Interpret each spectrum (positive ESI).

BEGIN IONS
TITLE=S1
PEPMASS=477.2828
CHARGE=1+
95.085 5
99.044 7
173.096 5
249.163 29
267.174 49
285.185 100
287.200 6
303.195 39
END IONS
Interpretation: Likely formula C27H40O7 ([M+H]+, ion C27H41O7+). Confidence 0.86. Retention time: 5.5 min.
Assigned peaks: 95.085: C7H11+; 99.044: C5H7O2+; 173.096: C12H13O+; 249.163: C19H21+; 267.174: C19H23O+; 285.185: C19H25O2+ (loss of C8H16O5); 287.200: C19H27O2+ (loss of C8H14O5); 303.195: C19H27O3+ (loss of C8H14O4)

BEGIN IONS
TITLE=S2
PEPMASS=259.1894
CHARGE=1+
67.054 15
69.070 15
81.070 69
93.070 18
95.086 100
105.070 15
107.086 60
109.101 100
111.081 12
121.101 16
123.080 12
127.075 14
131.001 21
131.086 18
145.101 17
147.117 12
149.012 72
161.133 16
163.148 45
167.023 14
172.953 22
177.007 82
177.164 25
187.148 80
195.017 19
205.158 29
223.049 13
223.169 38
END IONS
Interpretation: Likely formula C14H26O4 ([M+H]+, ion C14H27O4+). Confidence 0.99. Retention time: 5.7 min.
Assigned peaks: 67.054: C5H7+ (loss of C9H20O4); 69.070: C5H9+ (loss of C9H18O4); 81.070: C6H9+ (loss of C8H18O4); 93.070: C7H9+ (loss of C7H18O4); 95.086: C7H11+ (loss of C7H16O4); 105.070: C8H9+ (loss of C6H18O4); 107.086: C8H11+ (loss of C6H16O4); 109.101: C8H13+ (loss of C6H14O4); 111.081: C7H11O+ (loss of C7H16O3); 121.101: C9H13+ (loss of C5H14O4); 123.080: C8H11O+ (loss of C6H16O3); 127.075: C7H11O2+ (loss of C7H16O2); 131.086: C10H11+ (loss of C4H16O4); 145.101: C11H13+ (loss of C3H14O4); 147.117: C11H15+ (loss of C3H12O4); 161.133: C12H17+ (loss of C2H10O4); 163.148: C12H19+ (loss of C2H8O4); 177.164: C13H21+ (loss of CH6O4); 187.148: C14H19+ (loss of H8O4); 205.158: C14H21O+ (loss of 3 H2O); 223.169: C14H23O2+ (loss of 2 H2O)

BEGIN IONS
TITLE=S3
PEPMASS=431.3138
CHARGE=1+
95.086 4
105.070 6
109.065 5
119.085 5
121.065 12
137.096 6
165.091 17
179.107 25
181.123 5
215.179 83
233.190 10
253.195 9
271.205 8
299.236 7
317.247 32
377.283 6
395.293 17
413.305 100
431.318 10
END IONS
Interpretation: Composition C27H43O4+; not identified further. Confidence 1.00. Retention time: 5.7 min.
Assigned peaks: 95.086: C7H11+; 105.070: C8H9+; 109.065: C7H9O+; 119.085: C9H11+; 121.065: C8H9O+; 137.096: C9H13O+; 165.091: C10H13O2+; 179.107: C11H15O2+; 181.123: C11H17O2+; 215.179: C16H23+; 233.190: C16H25O+ (loss of C11H18O3); 253.195: C19H25+ (loss of C8H18O4); 271.205: C19H27O+ (loss of C8H16O3); 299.236: C21H31O+ (loss of C6H12O3); 317.247: C21H33O2+ (loss of C6H10O2); 377.283: C27H37O+ (loss of 3 H2O); 395.293: C27H39O2+ (loss of 2 H2O); 413.305: C27H41O3+ (loss of H2O); 431.318: C27H43O4+ precursor

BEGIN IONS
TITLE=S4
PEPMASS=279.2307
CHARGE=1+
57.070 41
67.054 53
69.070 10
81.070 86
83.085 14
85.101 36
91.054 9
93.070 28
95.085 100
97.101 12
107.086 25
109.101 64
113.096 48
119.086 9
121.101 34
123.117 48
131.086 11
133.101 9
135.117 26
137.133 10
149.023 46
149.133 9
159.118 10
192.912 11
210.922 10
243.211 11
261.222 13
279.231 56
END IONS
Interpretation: Composition C18H31O2+; not identified further. Confidence 1.00. Retention time: 5.7 min.
Assigned peaks: 57.070: C4H9+; 67.054: C5H7+; 69.070: C5H9+; 81.070: C6H9+ (loss of C12H22O2); 83.085: C6H11+ (loss of C12H20O2); 85.101: C6H13+ (loss of C12H18O2); 91.054: C7H7+ (loss of C11H24O2); 93.070: C7H9+ (loss of C11H22O2); 95.085: C7H11+ (loss of C11H20O2); 97.101: C7H13+ (loss of C11H18O2); 107.086: C8H11+ (loss of C10H20O2); 109.101: C8H13+ (loss of C10H18O2); 113.096: C7H13O+ (loss of C11H18O); 119.086: C9H11+ (loss of C9H20O2); 121.101: C9H13+ (loss of C9H18O2); 123.117: C9H15+ (loss of C9H16O2); 131.086: C10H11+ (loss of C8H20O2); 133.101: C10H13+ (loss of C8H18O2); 135.117: C10H15+ (loss of C8H16O2); 137.133: C10H17+ (loss of C8H14O2); 149.133: C11H17+ (loss of C7H14O2); 243.211: C18H27+ (loss of 2 H2O); 261.222: C18H29O+ (loss of H2O); 279.231: C18H31O2+ precursor

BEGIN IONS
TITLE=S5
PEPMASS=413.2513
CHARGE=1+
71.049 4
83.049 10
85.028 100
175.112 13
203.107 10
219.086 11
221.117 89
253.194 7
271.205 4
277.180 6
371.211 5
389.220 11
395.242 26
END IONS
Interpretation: Ion formula probably C22H37O7+. Confidence 0.80. Retention time: 5.7 min.
Assigned peaks: 71.049: C4H7O+; 83.049: C5H7O+; 85.028: C4H5O2+; 175.112: C12H15O+; 203.107: C13H15O2+; 219.086: C9H15O6+ (loss of C13H22O); 221.117: C13H17O3+ (loss of C9H20O4); 253.194: C19H25+ (loss of C3H12O7); 271.205: C19H27O+ (loss of C3H10O6); 277.180: C17H25O3+ (loss of C5H12O4); 395.242: C22H35O6+ (loss of H2O)

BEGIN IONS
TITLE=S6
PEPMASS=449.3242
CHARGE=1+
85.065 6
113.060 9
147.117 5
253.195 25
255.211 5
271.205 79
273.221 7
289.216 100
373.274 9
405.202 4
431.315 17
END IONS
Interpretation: Composition C27H45O5+; not identified further. Confidence 1.00. Retention time: 6.2 min.
Assigned peaks: 85.065: C5H9O+; 113.060: C6H9O2+; 147.117: C11H15+; 255.211: C19H27+ (loss of C8H18O5); 271.205: C19H27O+ (loss of C8H18O4); 273.221: C19H29O+ (loss of C8H16O4); 289.216: C19H29O2+ (loss of C8H16O3); 373.274: C24H37O3+ (loss of C3H8O2); 431.315: C27H43O4+ (loss of H2O)

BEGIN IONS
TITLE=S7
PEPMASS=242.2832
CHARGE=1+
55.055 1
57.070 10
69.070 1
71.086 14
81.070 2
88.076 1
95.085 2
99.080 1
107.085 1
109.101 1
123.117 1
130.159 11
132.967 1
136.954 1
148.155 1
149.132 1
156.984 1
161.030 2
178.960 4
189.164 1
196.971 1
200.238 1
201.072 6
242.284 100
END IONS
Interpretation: Composition C16H36N+; not identified further. Class: Organonitrogen compounds. Confidence 1.00. Retention time: 5.7 min.
Assigned peaks: 55.055: C4H7+ (loss of C12H29N); 57.070: C4H9+ (loss of C12H27N); 69.070: C5H9+ (loss of C11H27N); 71.086: C5H11+ (loss of C11H25N); 130.159: C8H20N+ (loss of C8H16); 200.238: C13H30N+ (loss of C3H6); 242.284: C16H36N+ precursor

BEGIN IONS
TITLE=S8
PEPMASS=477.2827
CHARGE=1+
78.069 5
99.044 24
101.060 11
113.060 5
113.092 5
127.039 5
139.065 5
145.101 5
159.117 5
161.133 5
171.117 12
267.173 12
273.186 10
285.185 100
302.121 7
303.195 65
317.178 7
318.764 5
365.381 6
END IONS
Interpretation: Composition C27H41O7+; not identified further. Confidence 0.97. Retention time: 6.0 min.
Assigned peaks: 99.044: C5H7O2+; 101.060: C5H9O2+; 113.060: C6H9O2+; 127.039: C6H7O3+; 145.101: C11H13+; 159.117: C12H15+; 161.133: C12H17+; 171.117: C13H15+; 267.173: C19H23O+; 285.185: C19H25O2+ (loss of C8H16O5); 303.195: C19H27O3+ (loss of C8H14O4)

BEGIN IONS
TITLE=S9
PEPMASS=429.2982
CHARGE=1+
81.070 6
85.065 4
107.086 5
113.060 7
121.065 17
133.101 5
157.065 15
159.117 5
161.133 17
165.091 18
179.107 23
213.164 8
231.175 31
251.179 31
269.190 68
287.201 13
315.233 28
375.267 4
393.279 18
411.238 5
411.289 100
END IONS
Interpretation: Composition C27H41O4+; not identified further. Confidence 1.00. Retention time: 5.8 min.
Assigned peaks: 81.070: C6H9+; 85.065: C5H9O+; 107.086: C8H11+; 113.060: C6H9O2+; 121.065: C8H9O+; 133.101: C10H13+; 157.065: C11H9O+; 159.117: C12H15+; 161.133: C12H17+; 165.091: C10H13O2+; 179.107: C11H15O2+; 213.164: C16H21+; 231.175: C16H23O+ (loss of C11H18O3); 251.179: C19H23+ (loss of C8H18O4); 269.190: C19H25O+ (loss of C8H16O3); 287.201: C19H27O2+ (loss of C8H14O2); 315.233: C21H31O2+ (loss of C6H10O2); 393.279: C27H37O2+ (loss of 2 H2O); 411.289: C27H39O3+ (loss of H2O)

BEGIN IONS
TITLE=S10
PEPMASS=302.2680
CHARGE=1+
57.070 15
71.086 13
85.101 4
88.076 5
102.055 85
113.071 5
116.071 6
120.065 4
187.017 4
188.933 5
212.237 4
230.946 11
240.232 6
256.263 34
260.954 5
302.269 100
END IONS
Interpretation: Likely formula C17H35NO3 ([M+H]+, ion C17H36NO3+). Confidence 0.97. Retention time: 5.6 min.
Assigned peaks: 57.070: C4H9+; 71.086: C5H11+; 85.101: C6H13+; 88.076: C4H10NO+; 102.055: C4H8NO2+; 116.071: C5H10NO2+ (loss of C12H26O); 120.065: C4H10NO3+ (loss of C13H26); 212.237: C14H30N+ (loss of C3H6O3); 240.232: C15H30NO+ (loss of C2H6O2); 256.263: C16H34NO+ (loss of CH2O2); 302.269: C17H36NO3+ precursor

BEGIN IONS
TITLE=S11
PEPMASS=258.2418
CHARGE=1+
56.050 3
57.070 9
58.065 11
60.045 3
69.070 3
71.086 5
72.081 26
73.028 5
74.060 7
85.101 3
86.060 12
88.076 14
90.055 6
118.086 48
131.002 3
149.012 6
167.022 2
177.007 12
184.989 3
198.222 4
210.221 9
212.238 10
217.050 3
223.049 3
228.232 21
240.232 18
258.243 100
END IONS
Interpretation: Composition C15H32NO2+; not identified further. Confidence 0.98. Retention time: 5.6 min.
Assigned peaks: 56.050: C3H6N+; 57.070: C4H9+; 58.065: C3H8N+; 60.045: C2H6NO+ (loss of C13H26O); 69.070: C5H9+ (loss of C10H23NO2); 71.086: C5H11+ (loss of C10H21NO2); 72.081: C4H10N+ (loss of C11H22O2); 73.028: C3H5O2+ (loss of C12H27N); 74.060: C3H8NO+ (loss of C12H24O); 85.101: C6H13+ (loss of C9H19NO2); 86.060: C4H8NO+ (loss of C11H24O); 88.076: C4H10NO+ (loss of C11H22O); 90.055: C3H8NO2+ (loss of C12H24); 118.086: C5H12NO2+ (loss of C10H20); 198.222: C13H28N+ (loss of C2H4O2); 210.221: C14H28N+ (loss of CH4O2); 212.238: C14H30N+ (loss of CH2O2); 228.232: C14H30NO+ (loss of CH2O); 240.232: C15H30NO+ (loss of H2O); 258.243: C15H32NO2+ precursor

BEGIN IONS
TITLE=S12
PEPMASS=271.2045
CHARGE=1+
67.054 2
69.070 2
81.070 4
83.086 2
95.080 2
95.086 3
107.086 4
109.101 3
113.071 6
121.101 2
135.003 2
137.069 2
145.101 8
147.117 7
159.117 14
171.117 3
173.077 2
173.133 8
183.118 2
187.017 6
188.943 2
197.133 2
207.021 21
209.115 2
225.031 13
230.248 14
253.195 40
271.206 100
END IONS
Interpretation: Composition C19H27O+; not identified further. Confidence 1.00. Retention time: 6.1 min.
Assigned peaks: 67.054: C5H7+; 69.070: C5H9+; 81.070: C6H9+ (loss of C13H18O); 83.086: C6H11+ (loss of C13H16O); 95.086: C7H11+ (loss of C12H16O); 107.086: C8H11+ (loss of C11H16O); 109.101: C8H13+ (loss of C11H14O); 121.101: C9H13+ (loss of C10H14O); 145.101: C11H13+ (loss of C8H14O); 147.117: C11H15+ (loss of C8H12O); 159.117: C12H15+ (loss of C7H12O); 171.117: C13H15+ (loss of C6H12O); 173.133: C13H17+ (loss of C6H10O); 197.133: C15H17+ (loss of C4H10O); 253.195: C19H25+ (loss of H2O); 271.206: C19H27O+ precursor
Ranked candidates: 11% CC12CCC(O)CC1CCC1C2=CCC2(C)C(=O)CCC12 as [M+H-H2O]+; 5% CC12CCC3C(=CC=C4CCCCC43C)C1CCC2=O as [M+H]+; 4% beta-AET, CC12CCC(O)CC1=CC(O)C1C2CCC2(C)C(O)CCC12 as [M+H-2H2O]+; 4% CC12CCC(O)CC1=CCC1C2CCC2(C)C1CCC2(O)O as [M+H-2H2O]+; 76% something else

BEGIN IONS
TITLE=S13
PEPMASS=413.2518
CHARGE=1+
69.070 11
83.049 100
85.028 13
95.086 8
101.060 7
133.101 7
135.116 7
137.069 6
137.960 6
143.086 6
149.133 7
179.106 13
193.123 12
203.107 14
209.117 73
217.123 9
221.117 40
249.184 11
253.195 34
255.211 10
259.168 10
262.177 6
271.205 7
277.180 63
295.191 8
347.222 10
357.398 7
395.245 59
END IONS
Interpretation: Composition C22H37O7+; not identified further. Confidence 0.99. Retention time: 6.0 min.
Assigned peaks: 69.070: C5H9+; 83.049: C5H7O+; 85.028: C4H5O2+; 95.086: C7H11+; 101.060: C5H9O2+; 133.101: C10H13+; 135.116: C10H15+; 143.086: C11H11+; 149.133: C11H17+; 193.123: C12H17O2+; 203.107: C13H15O2+; 209.117: C12H17O3+; 217.123: C14H17O2+ (loss of C8H20O5); 221.117: C13H17O3+ (loss of C9H20O4); 249.184: C16H25O2+ (loss of C6H12O5); 253.195: C19H25+ (loss of C3H12O7); 255.211: C19H27+ (loss of C3H10O7); 271.205: C19H27O+ (loss of C3H10O6); 277.180: C17H25O3+ (loss of C5H12O4); 295.191: C17H27O4+ (loss of C5H10O3); 347.222: C21H31O4+ (loss of CH6O3)

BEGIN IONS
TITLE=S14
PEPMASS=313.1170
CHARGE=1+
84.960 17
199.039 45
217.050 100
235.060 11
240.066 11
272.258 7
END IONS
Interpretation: Formula only (level 4): C17H16N2O4, [M+H]+. Retention time: 6.2 min.
Assigned peaks: 199.039: C12H7O3+ (loss of C5H10N2O); 217.050: C12H9O4+ (loss of C5H8N2); 240.066: C14H10NO3+ (loss of C3H7NO)

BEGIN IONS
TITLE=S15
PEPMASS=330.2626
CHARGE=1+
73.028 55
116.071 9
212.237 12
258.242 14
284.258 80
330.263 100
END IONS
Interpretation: Composition C18H36NO4+; not identified further. Confidence 0.96. Retention time: 5.8 min.
Assigned peaks: 73.028: C3H5O2+; 116.071: C5H10NO2+; 212.237: C14H30N+ (loss of C4H6O4); 258.242: C15H32NO2+ (loss of C3H4O2); 284.258: C17H34NO2+ (loss of CH2O2); 330.263: C18H36NO4+ precursor

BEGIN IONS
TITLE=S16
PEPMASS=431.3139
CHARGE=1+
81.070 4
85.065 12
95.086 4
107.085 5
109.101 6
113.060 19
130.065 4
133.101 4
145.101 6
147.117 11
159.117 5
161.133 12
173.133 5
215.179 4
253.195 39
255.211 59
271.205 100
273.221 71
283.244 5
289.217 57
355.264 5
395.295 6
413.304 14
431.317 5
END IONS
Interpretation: Composition C27H43O4+; not identified further. Confidence 1.00. Retention time: 6.2 min.
Assigned peaks: 81.070: C6H9+; 85.065: C5H9O+; 95.086: C7H11+; 107.085: C8H11+; 109.101: C8H13+; 113.060: C6H9O2+; 133.101: C10H13+; 145.101: C11H13+; 147.117: C11H15+; 159.117: C12H15+; 161.133: C12H17+; 173.133: C13H17+; 215.179: C16H23+; 253.195: C19H25+ (loss of C8H18O4); 255.211: C19H27+ (loss of C8H16O4); 271.205: C19H27O+ (loss of C8H16O3); 273.221: C19H29O+ (loss of C8H14O3); 289.217: C19H29O2+ (loss of C8H14O2); 355.264: C24H35O2+ (loss of C3H8O2); 395.295: C27H39O2+ (loss of 2 H2O); 413.304: C27H41O3+ (loss of H2O); 431.317: C27H43O4+ precursor

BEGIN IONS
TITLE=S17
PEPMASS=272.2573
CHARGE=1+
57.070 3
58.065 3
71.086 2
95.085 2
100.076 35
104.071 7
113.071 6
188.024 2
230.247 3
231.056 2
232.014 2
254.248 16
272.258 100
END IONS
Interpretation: Likely formula C16H33NO2 ([M+H]+, ion C16H34NO2+). Confidence 0.86. Retention time: 5.6 min.
Assigned peaks: 57.070: C4H9+; 58.065: C3H8N+; 71.086: C5H11+; 95.085: C7H11+ (loss of C9H23NO2); 100.076: C5H10NO+ (loss of C11H24O); 104.071: C4H10NO2+ (loss of C12H24); 230.247: C14H32NO+ (loss of C2H2O); 254.248: C16H32NO+ (loss of H2O); 272.258: C16H34NO2+ precursor

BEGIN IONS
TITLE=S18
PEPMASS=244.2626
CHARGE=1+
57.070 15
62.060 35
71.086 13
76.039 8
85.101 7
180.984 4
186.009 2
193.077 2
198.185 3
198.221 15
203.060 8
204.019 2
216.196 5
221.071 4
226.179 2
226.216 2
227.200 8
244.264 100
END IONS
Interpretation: Likely formula C15H33NO ([M+H]+, ion C15H34NO+). Confidence 0.99. Retention time: 5.5 min.
Assigned peaks: 57.070: C4H9+ (loss of C11H25NO); 62.060: C2H8NO+ (loss of C13H26); 71.086: C5H11+ (loss of C10H23NO); 85.101: C6H13+ (loss of C9H21NO); 198.221: C13H28N+ (loss of C2H6O); 244.264: C15H34NO+ precursor
Ranked candidates for C15H33NO [M+H]+: 49% 2-(tridecan-2-ylamino)ethanol, CCCCCCCCCCCC(C)NCCO; 4% 2-tridecoxyethanamine, CCCCCCCCCCCCCOCCN; 3% 1-(tridecan-2-ylamino)ethanol, CCCCCCCCCCCC(C)NC(C)O; 44% something else

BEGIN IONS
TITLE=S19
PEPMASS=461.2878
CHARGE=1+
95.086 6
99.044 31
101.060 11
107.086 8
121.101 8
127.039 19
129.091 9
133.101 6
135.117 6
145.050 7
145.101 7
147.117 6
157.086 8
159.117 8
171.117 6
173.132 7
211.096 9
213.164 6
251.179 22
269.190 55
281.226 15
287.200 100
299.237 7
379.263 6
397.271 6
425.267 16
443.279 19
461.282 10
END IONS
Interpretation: Composition C27H41O6+; not identified further. Confidence 1.00. Retention time: 5.8 min.
Assigned peaks: 95.086: C7H11+; 99.044: C5H7O2+; 101.060: C5H9O2+; 107.086: C8H11+; 121.101: C9H13+; 127.039: C6H7O3+; 129.091: C7H13O2+; 133.101: C10H13+; 135.117: C10H15+; 145.050: C6H9O4+; 145.101: C11H13+; 147.117: C11H15+; 157.086: C8H13O3+; 159.117: C12H15+; 171.117: C13H15+; 173.132: C13H17+; 211.096: C11H15O4+; 213.164: C16H21+; 251.179: C19H23+; 269.190: C19H25O+ (loss of C8H16O5); 281.226: C21H29+ (loss of C6H12O6); 287.200: C19H27O2+ (loss of C8H14O4); 299.237: C21H31O+ (loss of C6H10O5); 379.263: C26H35O2+ (loss of CH6O4); 425.267: C27H37O4+ (loss of 2 H2O); 443.279: C27H39O5+ (loss of H2O)

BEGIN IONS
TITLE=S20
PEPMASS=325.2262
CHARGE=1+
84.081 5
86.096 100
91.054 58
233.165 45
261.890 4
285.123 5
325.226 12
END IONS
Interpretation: Composition C21H29N2O+; not identified further. Confidence 1.00. Retention time: 5.6 min.
Assigned peaks: 84.081: C5H10N+; 86.096: C5H12N+; 91.054: C7H7+; 233.165: C14H21N2O+ (loss of C7H8); 325.226: C21H29N2O+ precursor

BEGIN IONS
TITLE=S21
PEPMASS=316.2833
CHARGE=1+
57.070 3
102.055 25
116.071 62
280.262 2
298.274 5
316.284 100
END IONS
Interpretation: Composition C18H38NO3+; not identified further. Confidence 1.00. Retention time: 6.0 min.
Assigned peaks: 57.070: C4H9+; 102.055: C4H8NO2+; 116.071: C5H10NO2+; 298.274: C18H36NO2+ (loss of H2O); 316.284: C18H38NO3+ precursor

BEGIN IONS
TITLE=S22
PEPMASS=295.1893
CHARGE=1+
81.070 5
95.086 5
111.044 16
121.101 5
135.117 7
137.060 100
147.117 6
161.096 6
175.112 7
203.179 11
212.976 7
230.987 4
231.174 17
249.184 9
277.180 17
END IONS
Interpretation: Composition C17H27O4+; not identified further. Confidence 0.99. Retention time: 5.6 min.
Assigned peaks: 81.070: C6H9+; 95.086: C7H11+; 111.044: C6H7O2+ (loss of C11H20O2); 121.101: C9H13+ (loss of C8H14O4); 135.117: C10H15+ (loss of C7H12O4); 137.060: C8H9O2+ (loss of C9H18O2); 147.117: C11H15+ (loss of C6H12O4); 161.096: C11H13O+ (loss of C6H14O3); 175.112: C12H15O+ (loss of C5H12O3); 203.179: C15H23+ (loss of C2H4O4); 231.174: C16H23O+ (loss of CH2O2 + H2O); 249.184: C16H25O2+ (loss of CH2O2); 277.180: C17H25O3+ (loss of H2O)

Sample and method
Organism: Ceratotherium simum
Instrument: Q Exactive
Sample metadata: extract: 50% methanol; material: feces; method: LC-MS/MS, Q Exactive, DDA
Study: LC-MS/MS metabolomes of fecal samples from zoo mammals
